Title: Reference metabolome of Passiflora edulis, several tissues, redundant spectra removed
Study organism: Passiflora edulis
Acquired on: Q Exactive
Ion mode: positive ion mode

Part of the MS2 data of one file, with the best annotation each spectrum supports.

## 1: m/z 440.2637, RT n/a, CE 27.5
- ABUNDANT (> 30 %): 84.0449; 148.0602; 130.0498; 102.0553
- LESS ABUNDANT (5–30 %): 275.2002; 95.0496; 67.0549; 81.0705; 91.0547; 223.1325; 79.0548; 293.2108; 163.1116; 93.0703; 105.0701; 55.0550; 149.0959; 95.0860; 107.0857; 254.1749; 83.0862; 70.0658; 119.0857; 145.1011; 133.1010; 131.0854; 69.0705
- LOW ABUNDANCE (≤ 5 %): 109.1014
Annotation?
Ion formula C23H38NO7+; adduct and structure open. Class: Carboxylic acids and derivatives. (p = 0.98).
Fragment ions: 55.0550 C4H7+; 67.0549 C5H7+; 69.0705 C5H9+; 70.0658 C4H8N+; 79.0548 C6H7+; 81.0705 C6H9+; 83.0862 C6H11+; 84.0449 C4H6NO+; 91.0547 C7H7+; 93.0703 C7H9+; 95.0496 C6H7O+; 95.0860 C7H11+; 102.0553 C4H8NO2+; 105.0701 C8H9+; 107.0857 C8H11+; 109.1014 C8H13+; 119.0857 C9H11+; 130.0498 C5H8NO3+; 131.0854 C10H11+; 133.1010 C10H13+; 145.1011 C11H13+; 148.0602 C5H10NO4+; 149.0959 C10H13O+; 163.1116 C11H15O+; 223.1325 C13H19O3+; 254.1749 C14H24NO3+; 275.2002 C18H27O2+; 293.2108 C18H29O3+

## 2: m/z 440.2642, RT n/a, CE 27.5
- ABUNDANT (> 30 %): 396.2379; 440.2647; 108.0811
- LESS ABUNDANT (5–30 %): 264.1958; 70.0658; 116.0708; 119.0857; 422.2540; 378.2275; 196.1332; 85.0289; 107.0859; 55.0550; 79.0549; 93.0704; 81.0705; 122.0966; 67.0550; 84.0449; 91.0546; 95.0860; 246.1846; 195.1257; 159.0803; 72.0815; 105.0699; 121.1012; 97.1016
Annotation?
Tentative composition C23H38NO7+. (p = 0.78).
Fragment ions: 55.0550 C4H7+; 67.0550 C5H7+; 70.0658 C4H8N+; 72.0815 C4H10N+; 79.0549 C6H7+; 81.0705 C6H9+; 84.0449 C4H6NO+; 85.0289 C4H5O2+; 91.0546 C7H7+; 93.0704 C7H9+; 95.0860 C7H11+; 97.1016 C7H13+; 105.0699 C8H9+; 107.0859 C8H11+; 108.0811 C7H10N+; 116.0708 C5H10NO2+; 119.0857 C9H11+; 121.1012 C9H13+; 122.0966 C8H12N+; 159.0803 C11H11O+; 196.1332 C11H18NO2+; 264.1958 C16H26NO2+; 378.2275 C21H32NO5+; 396.2379 C21H34NO6+; 422.2540 C23H36NO6+; 440.2647 C23H38NO7+ (precursor)

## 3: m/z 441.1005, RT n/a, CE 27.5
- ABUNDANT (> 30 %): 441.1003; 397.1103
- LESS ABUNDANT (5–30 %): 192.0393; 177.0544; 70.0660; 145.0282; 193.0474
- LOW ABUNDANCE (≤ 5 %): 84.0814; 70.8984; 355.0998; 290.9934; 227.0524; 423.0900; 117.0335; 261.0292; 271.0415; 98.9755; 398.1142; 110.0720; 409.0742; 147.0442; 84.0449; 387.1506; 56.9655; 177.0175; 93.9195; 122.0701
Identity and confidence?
Formula C16H15ClF2N8O3 ([M+H]+), rings plus double bonds: 12. No structure assigned.
Fragment ions: 70.0660 C4H8N+; 84.0449 C4H6NO+; 84.0814 C5H10N+; 117.0335 C8H5O+; 271.0415 C7H10ClF2N4O3+; 355.0998 C13H14ClF2N8+; 397.1103 C15H16ClF2N8O+; 409.0742 C15H12ClF2N8O2+; 423.0900 C16H14ClF2N8O2+; 441.1003 C16H16ClF2N8O3+ (precursor)

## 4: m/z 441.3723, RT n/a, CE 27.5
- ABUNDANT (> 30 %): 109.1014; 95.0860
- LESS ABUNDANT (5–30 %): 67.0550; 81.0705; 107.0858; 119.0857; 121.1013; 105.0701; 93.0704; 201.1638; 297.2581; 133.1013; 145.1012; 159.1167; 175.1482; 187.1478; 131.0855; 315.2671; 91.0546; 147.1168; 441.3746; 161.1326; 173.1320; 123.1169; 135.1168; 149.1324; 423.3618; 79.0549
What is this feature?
Ion C30H49O2+, likely [M+H]+ of C30H48O2; structure open. (p = 0.82).
Possible structures for C30H48O2 [M+H]+ (probability): allobetulone, CC1(C)CCC23CCC4(C)C(CCC5C6(C)CCC(=O)C(C)(C)C6CCC54C)C2C1OC3: 8%; Canophyllal, CC1C(=O)CCC2C1(C)CCC1C2(C)CCC2(C)C3CC(C)(C)CCC3(C=O)CCC12C: 6%; not listed: 86%
Fragment ions: 67.0550 C5H7+; 79.0549 C6H7+; 81.0705 C6H9+; 91.0546 C7H7+; 93.0704 C7H9+; 95.0860 C7H11+; 105.0701 C8H9+; 107.0858 C8H11+; 109.1014 C8H13+; 119.0857 C9H11+; 121.1013 C9H13+; 123.1169 C9H15+; 131.0855 C10H11+; 133.1013 C10H13+; 135.1168 C10H15+; 145.1012 C11H13+; 147.1168 C11H15+; 149.1324 C11H17+; 159.1167 C12H15+; 161.1326 C12H17+; 173.1320 C13H17+; 175.1482 C13H19+; 187.1478 C14H19+; 201.1638 C15H21+; 297.2581 C22H33+; 423.3618 C30H47O+; 441.3746 C30H49O2+ (precursor)

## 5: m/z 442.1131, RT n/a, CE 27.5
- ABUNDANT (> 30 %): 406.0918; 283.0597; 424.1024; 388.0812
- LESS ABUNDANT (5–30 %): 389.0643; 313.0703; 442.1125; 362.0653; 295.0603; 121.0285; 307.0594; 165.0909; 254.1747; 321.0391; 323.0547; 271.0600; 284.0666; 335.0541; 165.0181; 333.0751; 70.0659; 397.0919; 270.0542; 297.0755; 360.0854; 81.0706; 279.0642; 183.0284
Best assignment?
Ion C22H20NO9+, likely [M+H]+ of C22H19NO9; structure open. (p = 0.96).
Fragment ions: 70.0659 C4H8N+; 81.0706 C6H9+; 121.0285 C7H5O2+; 165.0181 C8H5O4+; 165.0909 C10H13O2+; 183.0284 C8H7O5+; 271.0600 C15H11O5+; 283.0597 C16H11O5+; 295.0603 C17H11O5+; 297.0755 C17H13O5+; 313.0703 C17H13O6+; 323.0547 C18H11O6+; 397.0919 C21H17O8+; 406.0918 C22H16NO7+; 424.1024 C22H18NO8+; 442.1125 C22H20NO9+ (precursor)

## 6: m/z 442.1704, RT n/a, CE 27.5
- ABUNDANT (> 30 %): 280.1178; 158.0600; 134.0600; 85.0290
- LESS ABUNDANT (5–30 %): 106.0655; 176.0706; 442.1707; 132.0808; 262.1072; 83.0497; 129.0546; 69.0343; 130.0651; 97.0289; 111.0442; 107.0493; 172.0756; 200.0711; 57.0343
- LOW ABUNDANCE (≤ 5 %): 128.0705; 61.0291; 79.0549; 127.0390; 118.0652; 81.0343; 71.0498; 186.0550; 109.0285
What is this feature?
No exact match. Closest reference: amygdalin, N#CC(OC1OC(COC2OC(CO)C(O)C(O)C2O)C(O)C(O)C1O)c1ccccc1 ([M+H]+ 458.1657), shifted by -15.9949 (-O). Ion C20H28NO10+, neutral C20H27NO10. Probably one oxygen fewer (a deoxy form); the site is not known. The link is tentative.
Fragment ions: 57.0343 C3H5O+; 69.0343 C4H5O+; 71.0498 C4H7O+; 81.0343 C5H5O+; 83.0497 C5H7O+; 85.0290 C4H5O2+; 97.0289 C5H5O2+; 106.0655 C7H8N+; 107.0493 C7H7O+; 109.0285 C6H5O2+; 111.0442 C6H7O2+; 118.0652 C8H8N+; 127.0390 C6H7O3+; 128.0705 C6H10NO2+; 129.0546 C6H9O3+; 130.0651 C9H8N+; 134.0600 C8H8NO+; 158.0600 C10H8NO+; 172.0756 C11H10NO+; 176.0706 C10H10NO2+; 186.0550 C11H8NO2+; 200.0711 C12H10NO2+; 262.1072 C14H16NO4+; 280.1178 C14H18NO5+; 442.1707 C20H28NO10+ (precursor)

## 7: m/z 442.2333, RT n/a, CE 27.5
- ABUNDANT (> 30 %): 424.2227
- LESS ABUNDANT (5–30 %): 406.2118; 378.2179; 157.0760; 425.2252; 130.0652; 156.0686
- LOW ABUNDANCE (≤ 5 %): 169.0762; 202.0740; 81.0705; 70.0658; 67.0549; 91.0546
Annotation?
Formula C24H31N3O5 ([M+H]+), rings plus double bonds: 11. No structure assigned.
Fragment ions: 70.0658 C4H8N+; 81.0705 C6H9+; 130.0652 C9H8N+; 157.0760 C10H9N2+; 169.0762 C11H9N2+; 378.2179 C23H28N3O2+; 424.2227 C24H30N3O4+

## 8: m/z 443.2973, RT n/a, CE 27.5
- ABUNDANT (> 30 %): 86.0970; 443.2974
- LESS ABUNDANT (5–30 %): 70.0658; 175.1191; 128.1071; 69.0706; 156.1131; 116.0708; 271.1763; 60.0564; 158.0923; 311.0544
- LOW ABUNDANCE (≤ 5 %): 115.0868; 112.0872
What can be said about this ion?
Ion C20H39N6O5+, likely [M+H]+ of C20H38N6O5; structure open. (p = 0.98).
Possible structures for C20H38N6O5 [M+H]+ (probability): Leupeptin acid, CC(=O)NC(CC(C)C)C(=O)NC(CC(C)C)C(=O)NC(CCCN=C(N)N)C(=O)O: 30%; not listed: 70%
Fragment ions: 69.0706 C5H9+; 70.0658 C4H8N+; 86.0970 C5H12N+; 116.0708 C5H10NO2+; 128.1071 C7H14NO+; 156.1131 C7H14N3O+; 158.0923 C6H12N3O2+; 175.1191 C6H15N4O2+; 271.1763 C12H23N4O3+; 443.2974 C20H39N6O5+ (precursor)
